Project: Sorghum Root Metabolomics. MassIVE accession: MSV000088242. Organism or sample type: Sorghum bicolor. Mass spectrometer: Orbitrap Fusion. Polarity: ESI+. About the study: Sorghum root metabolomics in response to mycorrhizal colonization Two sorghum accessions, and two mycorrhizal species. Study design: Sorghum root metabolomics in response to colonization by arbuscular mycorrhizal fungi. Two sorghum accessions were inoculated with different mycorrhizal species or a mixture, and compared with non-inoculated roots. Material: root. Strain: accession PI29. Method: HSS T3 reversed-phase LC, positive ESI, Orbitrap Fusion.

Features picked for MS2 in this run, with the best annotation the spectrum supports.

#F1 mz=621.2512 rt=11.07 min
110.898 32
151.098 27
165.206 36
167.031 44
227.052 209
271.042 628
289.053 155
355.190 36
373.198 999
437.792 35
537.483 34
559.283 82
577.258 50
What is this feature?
C29H42NaO13+; most likely C29H42O13 as [M+Na]+. No structure assigned. Likely class: Prenol lipids. (p = 0.97).
Annotated peaks: 167.031: C6H8NaO4+; 227.052: C8H12NaO6+; 271.042: C9H12NaO8+; 373.198: C20H30NaO5+; 577.258: C28H42NaO11+ loss of CO2

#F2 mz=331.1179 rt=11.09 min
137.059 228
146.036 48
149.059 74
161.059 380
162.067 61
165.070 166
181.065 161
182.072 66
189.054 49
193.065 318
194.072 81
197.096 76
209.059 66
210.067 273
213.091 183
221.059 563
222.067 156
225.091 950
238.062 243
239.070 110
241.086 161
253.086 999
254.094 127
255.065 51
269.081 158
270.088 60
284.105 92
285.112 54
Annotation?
C18H19O6+; most likely C18H18O6 as [M+H]+. No structure assigned. (p = 0.95).
Annotated peaks: 137.059: C8H9O2+; 149.059: C9H9O2+; 161.059: C10H9O2+; 165.070: C13H9+; 181.065: C13H9O+; 189.054: C11H9O3+; 193.065: C14H9O+; 197.096: C14H13O+; 209.059: C14H9O2+; 210.067: C14H10O2+•; 213.091: C14H13O2+; 221.059: C15H9O2+; 222.067: C15H10O2+•; 225.091: C15H13O2+; 238.062: C15H10O3+•; 239.070: C15H11O3+ loss of C3H8O3; 241.086: C15H13O3+ loss of C3H6O3; 253.086: C16H13O3+ loss of C2H6O3; 254.094: C16H14O3+•; 255.065: C15H11O4+ loss of C3H8O2; 269.081: C16H13O4+ loss of C2H6O2; 285.112: C17H17O4+ loss of CH2O2
Possible structures for C18H18O6 [M+H]+ (probability): Ficusal, COc1cc(C2Oc3c(OC)cc(C=O)cc3C2CO)ccc1O 0.34; COc1cc(O)cc(C2Oc3c(OC)cc(C=O)cc3C2CO)c1 0.05; 3,4-bis(4-hydroxy-3-methoxyphenyl)oxolan-2-one, COc1cc(C2COC(=O)C2c2ccc(O)c(OC)c2)ccc1O 0.05; not listed 0.56

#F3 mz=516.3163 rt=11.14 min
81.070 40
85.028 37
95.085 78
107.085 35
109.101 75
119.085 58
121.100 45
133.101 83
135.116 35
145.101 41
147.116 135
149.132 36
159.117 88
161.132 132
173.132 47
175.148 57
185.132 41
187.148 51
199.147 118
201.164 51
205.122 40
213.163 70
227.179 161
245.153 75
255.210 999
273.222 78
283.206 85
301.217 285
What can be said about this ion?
C26H46NO9+; most likely C26H42O9 as [M+NH4]+. No structure assigned. (p = 0.97).
Annotated peaks: 81.070: C6H9+; 95.085: C7H11+; 109.101: C8H13+; 119.085: C9H11+; 121.100: C9H13+; 133.101: C10H13+; 145.101: C11H13+; 147.116: C11H15+; 159.117: C12H15+; 161.132: C12H17+; 173.132: C13H17+; 175.148: C13H19+; 185.132: C14H17+; 187.148: C14H19+; 199.147: C15H19+; 201.164: C15H21+; 205.122: C13H17O2+; 213.163: C16H21+; 227.179: C17H23+; 245.153: C16H21O2+; 255.210: C19H27+

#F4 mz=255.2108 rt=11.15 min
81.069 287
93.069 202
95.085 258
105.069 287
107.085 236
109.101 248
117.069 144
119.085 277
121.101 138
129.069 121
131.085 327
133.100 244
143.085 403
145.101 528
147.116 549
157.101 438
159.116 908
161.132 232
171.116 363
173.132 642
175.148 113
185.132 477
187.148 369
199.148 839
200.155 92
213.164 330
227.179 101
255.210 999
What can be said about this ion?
Composition C19H27+; not identified further. Likely class: Steroids and steroid derivatives. (p = 1.00) May be an in-source fragment of F3.
Annotated peaks: 81.069: C6H9+; 93.069: C7H9+; 95.085: C7H11+; 105.069: C8H9+; 107.085: C8H11+; 109.101: C8H13+; 117.069: C9H9+; 119.085: C9H11+; 121.101: C9H13+; 129.069: C10H9+; 131.085: C10H11+; 133.100: C10H13+; 143.085: C11H11+; 145.101: C11H13+; 147.116: C11H15+; 157.101: C12H13+ loss of C7H14; 159.116: C12H15+ loss of C7H12; 161.132: C12H17+ loss of C7H10; 171.116: C13H15+ loss of C6H12; 173.132: C13H17+ loss of C6H10; 175.148: C13H19+ loss of C6H8; 185.132: C14H17+ loss of C5H10; 187.148: C14H19+ loss of C5H8; 199.148: C15H19+ loss of C4H8; 200.155: C15H20+•; 213.164: C16H21+ loss of C3H6; 227.179: C17H23+ loss of C2H4; 255.210: C19H27+ precursor

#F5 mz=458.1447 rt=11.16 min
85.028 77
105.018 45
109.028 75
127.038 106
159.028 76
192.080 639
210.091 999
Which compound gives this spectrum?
Level 4: C23H24NO9+.
Annotated peaks: 85.028: C4H5O2+; 105.018: C3H5O4+; 109.028: C6H5O2+; 127.038: C6H7O3+; 159.028: C6H7O5+; 192.080: C14H10N+; 210.091: C14H12NO+

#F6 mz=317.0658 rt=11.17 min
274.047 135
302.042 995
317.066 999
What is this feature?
Composition C16H13O7+; not identified further. Likely class: Flavonoids. (p = 1.00).
Annotated peaks: 274.047: C14H10O6+•; 302.042: C15H10O7+•; 317.066: C16H13O7+ precursor

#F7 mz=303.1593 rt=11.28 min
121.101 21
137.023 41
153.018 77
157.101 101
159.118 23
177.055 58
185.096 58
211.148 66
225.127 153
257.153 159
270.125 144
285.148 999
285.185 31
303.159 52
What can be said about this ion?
Composition C18H23O4+; not identified further. (p = 1.00).
Annotated peaks: 137.023: C7H5O3+; 153.018: C7H5O4+; 157.101: C12H13+; 177.055: C10H9O3+; 185.096: C13H13O+; 211.148: C16H19+ loss of C2H4O4; 225.127: C16H17O+ loss of C2H6O3; 257.153: C17H21O2+ loss of CH2O2; 270.125: C17H18O3+•; 285.148: C18H21O3+ loss of H2O; 303.159: C18H23O4+ precursor

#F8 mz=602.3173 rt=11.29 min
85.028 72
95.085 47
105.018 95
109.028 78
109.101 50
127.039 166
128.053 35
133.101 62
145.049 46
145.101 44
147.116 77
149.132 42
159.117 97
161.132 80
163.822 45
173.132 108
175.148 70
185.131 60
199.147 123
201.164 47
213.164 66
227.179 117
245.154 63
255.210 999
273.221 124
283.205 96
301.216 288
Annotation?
C29H48NO12+; most likely C29H44O12 as [M+NH4]+. No structure assigned. (p = 0.99).
Annotated peaks: 85.028: C4H5O2+; 95.085: C7H11+; 105.018: C3H5O4+; 109.028: C6H5O2+; 109.101: C8H13+; 127.039: C6H7O3+; 133.101: C10H13+; 145.049: C6H9O4+; 145.101: C11H13+; 147.116: C11H15+; 149.132: C11H17+; 159.117: C12H15+; 161.132: C12H17+; 173.132: C13H17+; 175.148: C13H19+; 185.131: C14H17+; 199.147: C15H19+; 227.179: C17H23+; 255.210: C19H27+; 273.221: C19H29O+; 283.205: C20H27O+; 301.216: C20H29O2+

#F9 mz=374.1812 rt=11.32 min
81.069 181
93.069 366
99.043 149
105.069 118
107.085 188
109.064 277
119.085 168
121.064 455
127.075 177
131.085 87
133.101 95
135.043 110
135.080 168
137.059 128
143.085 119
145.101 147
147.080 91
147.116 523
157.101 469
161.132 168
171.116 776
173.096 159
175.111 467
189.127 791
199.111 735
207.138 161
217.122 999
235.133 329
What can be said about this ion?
C17H28NO8+; most likely C17H24O8 as [M+NH4]+. No structure assigned. (p = 0.87).
Annotated peaks: 81.069: C6H9+; 93.069: C7H9+; 99.043: C5H7O2+; 105.069: C8H9+; 107.085: C8H11+; 109.064: C7H9O+; 119.085: C9H11+; 121.064: C8H9O+; 127.075: C7H11O2+; 131.085: C10H11+; 133.101: C10H13+; 135.043: C8H7O2+; 135.080: C9H11O+; 137.059: C8H9O2+; 143.085: C11H11+; 145.101: C11H13+; 147.080: C10H11O+; 147.116: C11H15+; 157.101: C12H13+; 161.132: C12H17+; 171.116: C13H15+; 173.096: C12H13O+; 175.111: C12H15O+; 189.127: C13H17O+; 199.111: C14H15O+; 207.138: C13H19O2+; 217.122: C14H17O2+; 235.133: C14H19O3+

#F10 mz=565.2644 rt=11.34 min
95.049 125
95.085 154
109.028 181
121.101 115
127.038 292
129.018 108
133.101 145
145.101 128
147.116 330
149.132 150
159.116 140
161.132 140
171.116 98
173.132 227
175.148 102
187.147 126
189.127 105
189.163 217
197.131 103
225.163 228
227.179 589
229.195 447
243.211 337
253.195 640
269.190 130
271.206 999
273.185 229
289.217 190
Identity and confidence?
Composition C29H41O11+; not identified further. (p = 0.93).
Annotated peaks: 95.049: C6H7O+; 95.085: C7H11+; 109.028: C6H5O2+; 121.101: C9H13+; 127.038: C6H7O3+; 129.018: C5H5O4+; 133.101: C10H13+; 145.101: C11H13+; 147.116: C11H15+; 149.132: C11H17+; 159.116: C12H15+; 161.132: C12H17+; 171.116: C13H15+; 173.132: C13H17+; 175.148: C13H19+; 187.147: C14H19+; 189.127: C13H17O+; 189.163: C14H21+; 197.131: C15H17+; 225.163: C17H21+; 227.179: C17H23+; 229.195: C17H25+; 243.211: C18H27+; 253.195: C19H25+; 269.190: C19H25O+; 271.206: C19H27O+

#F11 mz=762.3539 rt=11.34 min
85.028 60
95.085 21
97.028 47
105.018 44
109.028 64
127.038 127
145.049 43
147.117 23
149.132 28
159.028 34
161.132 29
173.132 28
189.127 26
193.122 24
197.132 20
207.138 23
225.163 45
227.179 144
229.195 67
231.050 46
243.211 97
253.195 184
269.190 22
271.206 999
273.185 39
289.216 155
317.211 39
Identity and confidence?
C35H56NO17+; most likely C35H52O17 as [M+NH4]+. No structure assigned. Likely class: Prenol lipids. (p = 0.95).
Annotated peaks: 85.028: C4H5O2+; 97.028: C5H5O2+; 105.018: C3H5O4+; 109.028: C6H5O2+; 127.038: C6H7O3+; 145.049: C6H9O4+; 225.163: C17H21+; 227.179: C17H23+; 229.195: C17H25+; 231.050: C9H11O7+; 243.211: C18H27+; 253.195: C19H25+; 271.206: C19H27O+; 289.216: C19H29O2+

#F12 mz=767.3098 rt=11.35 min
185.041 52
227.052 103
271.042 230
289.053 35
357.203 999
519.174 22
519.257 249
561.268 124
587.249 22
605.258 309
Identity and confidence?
C35H52NaO17+; most likely C35H52O17 as [M+Na]+. No structure assigned. Likely class: Prenol lipids. (p = 0.92).
Annotated peaks: 185.041: C6H10NaO5+; 227.052: C8H12NaO6+; 271.042: C9H12NaO8+; 357.203: C20H30NaO4+; 519.257: C28H39O9+; 561.268: C30H41O10+; 605.258: C31H41O12+

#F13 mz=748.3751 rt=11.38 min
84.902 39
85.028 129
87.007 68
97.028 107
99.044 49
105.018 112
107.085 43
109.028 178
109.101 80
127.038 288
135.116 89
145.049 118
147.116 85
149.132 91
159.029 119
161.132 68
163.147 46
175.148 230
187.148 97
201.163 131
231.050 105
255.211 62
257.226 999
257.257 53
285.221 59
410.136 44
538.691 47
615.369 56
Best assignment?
C35H58NO16+; most likely C35H54O16 as [M+NH4]+. No structure assigned. (p = 0.93).
Annotated peaks: 85.028: C4H5O2+; 87.007: C3H3O3+; 97.028: C5H5O2+; 99.044: C5H7O2+; 105.018: C3H5O4+; 107.085: C8H11+; 109.028: C6H5O2+; 109.101: C8H13+; 127.038: C6H7O3+; 135.116: C10H15+; 145.049: C6H9O4+; 147.116: C11H15+; 149.132: C11H17+; 159.029: C6H7O5+; 161.132: C12H17+; 163.147: C12H19+; 175.148: C13H19+; 201.163: C15H21+; 231.050: C9H11O7+; 257.226: C19H29+; 285.221: C20H29O+

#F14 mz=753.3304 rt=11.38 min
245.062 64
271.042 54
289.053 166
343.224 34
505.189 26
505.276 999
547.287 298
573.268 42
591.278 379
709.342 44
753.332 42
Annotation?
C35H54NaO16+; most likely C35H54O16 as [M+Na]+. No structure assigned. (p = 0.93).
Annotated peaks: 245.062: C8H14NaO7+; 271.042: C9H12NaO8+; 289.053: C9H14NaO9+; 591.278: C31H43O11+; 753.332: C35H54NaO16+ precursor

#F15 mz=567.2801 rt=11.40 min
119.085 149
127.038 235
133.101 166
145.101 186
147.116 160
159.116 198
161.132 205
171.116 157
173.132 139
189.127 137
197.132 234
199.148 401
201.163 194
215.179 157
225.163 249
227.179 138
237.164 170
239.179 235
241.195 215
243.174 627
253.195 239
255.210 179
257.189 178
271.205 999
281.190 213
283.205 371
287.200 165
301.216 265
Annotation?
Composition C29H43O11+; not identified further. (p = 0.96).
Annotated peaks: 119.085: C9H11+; 127.038: C6H7O3+; 133.101: C10H13+; 145.101: C11H13+; 147.116: C11H15+; 159.116: C12H15+; 161.132: C12H17+; 171.116: C13H15+; 173.132: C13H17+; 189.127: C13H17O+; 197.132: C15H17+; 199.148: C15H19+; 201.163: C15H21+; 215.179: C16H23+; 225.163: C17H21+; 227.179: C17H23+; 237.164: C18H21+; 239.179: C18H23+; 241.195: C18H25+; 243.174: C17H23O+; 253.195: C19H25+; 255.210: C19H27+; 257.189: C18H25O+; 271.205: C19H27O+; 281.190: C20H25O+; 283.205: C20H27O+; 287.200: C19H27O2+; 301.216: C20H29O2+

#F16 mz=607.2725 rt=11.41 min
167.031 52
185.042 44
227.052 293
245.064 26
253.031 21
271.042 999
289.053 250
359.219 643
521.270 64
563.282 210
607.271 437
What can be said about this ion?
C29H44NaO12+; most likely C29H44O12 as [M+Na]+. No structure assigned. Likely class: Prenol lipids. (p = 0.99).
Annotated peaks: 167.031: C6H8NaO4+; 185.042: C6H10NaO5+; 227.052: C8H12NaO6+; 271.042: C9H12NaO8+; 289.053: C9H14NaO9+; 359.219: C20H32NaO4+; 521.270: C26H42NaO9+ loss of C3H2O3; 563.282: C28H44NaO10+ loss of CO2; 607.271: C29H44NaO12+ precursor

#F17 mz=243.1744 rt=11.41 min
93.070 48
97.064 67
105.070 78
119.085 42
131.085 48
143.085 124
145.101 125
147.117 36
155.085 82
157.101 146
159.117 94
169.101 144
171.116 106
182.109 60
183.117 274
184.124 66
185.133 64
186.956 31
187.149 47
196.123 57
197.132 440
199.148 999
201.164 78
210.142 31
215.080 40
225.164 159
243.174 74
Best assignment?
Composition C17H23O+; not identified further. (p = 1.00).
Annotated peaks: 93.070: C7H9+; 97.064: C6H9O+; 105.070: C8H9+; 119.085: C9H11+; 131.085: C10H11+; 143.085: C11H11+; 145.101: C11H13+ loss of C6H10O; 155.085: C12H11+ loss of C5H12O; 157.101: C12H13+ loss of C5H10O; 159.117: C12H15+ loss of C5H8O; 169.101: C13H13+ loss of C4H10O; 171.116: C13H15+ loss of C4H8O; 183.117: C14H15+ loss of C3H8O; 197.132: C15H17+ loss of C2H6O; 199.148: C15H19+ loss of C2H4O; 201.164: C15H21+ loss of C2H2O; 225.164: C17H21+ loss of H2O; 243.174: C17H23O+ precursor

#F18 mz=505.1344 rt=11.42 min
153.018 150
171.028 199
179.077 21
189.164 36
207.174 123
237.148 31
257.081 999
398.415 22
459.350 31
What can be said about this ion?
C24H25O12+; most likely C24H24O12 as [M+H]+. No structure assigned. Likely class: Flavonoids. (p = 0.97).
Annotated peaks: 153.018: C7H5O4+; 171.028: C7H7O5+; 257.081: C15H13O4+
Possible structures for C24H24O12 [M+H]+ (probability): O=C(O)CC(=O)OCC1OC(Oc2cc(O)c3c(c2)OC(c2ccccc2)CC3=O)C(O)C(O)C1O (in silico) 0.21; not listed 0.79

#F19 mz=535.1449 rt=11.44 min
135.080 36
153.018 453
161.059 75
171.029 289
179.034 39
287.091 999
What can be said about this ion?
Composition C25H27O13+; not identified further. Likely class: Flavonoids. (p = 1.00).
Annotated peaks: 153.018: C7H5O4+; 161.059: C10H9O2+; 171.029: C7H7O5+; 287.091: C16H15O5+

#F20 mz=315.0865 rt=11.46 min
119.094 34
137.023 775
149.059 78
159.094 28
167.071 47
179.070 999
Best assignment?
C17H15O6+; most likely C17H14O6 as [M+H]+. No structure assigned. (p = 0.75).
Annotated peaks: 137.023: C7H5O3+; 149.059: C9H9O2+; 179.070: C10H11O3+
